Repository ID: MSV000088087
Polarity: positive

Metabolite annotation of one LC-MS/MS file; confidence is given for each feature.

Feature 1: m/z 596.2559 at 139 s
tall (>30%)	71.049 [C4H7O+],85.029 [C4H5O2+],97.029 [C5H5O2+],115.039 [C5H7O3+],129.055 [C6H9O3+]
medium (10-30%)	69.034 [C4H5O+],70.065,87.044 [C4H7O2+],133.050 [C5H9O4+],147.065 [C6H11O4+],150.076 [C5H12NO4+],243.087 [C11H15O6+],261.097 [C11H17O7+],279.108 [C11H19O8+]
-> Likely formula C25H38O15 ([M+NH4]+, ion C25H42NO15+).

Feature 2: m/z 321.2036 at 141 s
tall (>30%)	113.082 [C4H9N4+],130.109,153.055,192.102 [C11H14NO2+],321.203 [C15H25N6O2+ (precursor)]
medium (10-30%)	60.056,139.039,164.107 [C10H14NO+],180.125 [C8H14N5+],303.193 [C15H23N6O+ (H2O lost)]
short (<10%)	70.065 [C4H8N+],124.076 [C7H10NO+],184.120 [C7H14N5O+],193.106
-> Best ion formula, uncertain: C15H25N6O2+.

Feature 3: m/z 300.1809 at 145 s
tall (>30%)	247.133 [C15H19O3+ (2 H2O + NH3 lost)],265.144 [C15H21O4+ (H2O + NH3 lost)]
medium (10-30%)	70.065,84.081,86.097,99.080 [C6H11O+],135.081 [C9H11O+],174.092,175.076,187.112 [C13H15O+],203.107 [C13H15O2+ (C2H11NO3 lost)],229.122 [C15H17O2+ (H9NO3 lost)],240.138,266.147
-> Ion formula C15H26NO5+; adduct and structure open.

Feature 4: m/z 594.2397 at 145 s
tall (>30%)	85.029 [C4H5O2+],103.039 [C4H7O3+],127.039 [C6H7O3+],145.050 [C6H9O4+],163.060 [C6H11O5+]
medium (10-30%)	97.029 [C5H5O2+],99.044 [C5H7O2+]
short (<10%)	69.034 [C4H5O+],70.065,109.029 [C6H5O2+],128.043,271.081 [C12H15O7+],289.092 [C12H17O8+],307.103 [C12H19O9+]
-> Ion formula C25H40NO15+; adduct and structure open. Likely class: Saccharolipids.

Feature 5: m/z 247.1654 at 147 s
tall (>30%)	86.097 [C5H12N+],124.087,160.133 [C8H18NO2+ (C3H5NO2 lost)],173.129 [C8H17N2O2+ (C3H6O2 lost)],202.087
medium (10-30%)	60.045 [C2H6NO+],133.102 [C10H13+],247.165 [C11H23N2O4+ (precursor)]
short (<10%)	71.049 [C4H7O+],87.100,113.082,128.107 [C7H14NO+],193.123,224.928
-> Likely formula C11H22N2O4 ([M+H]+, ion C11H23N2O4+). Likely class: Carboxylic acids and derivatives.
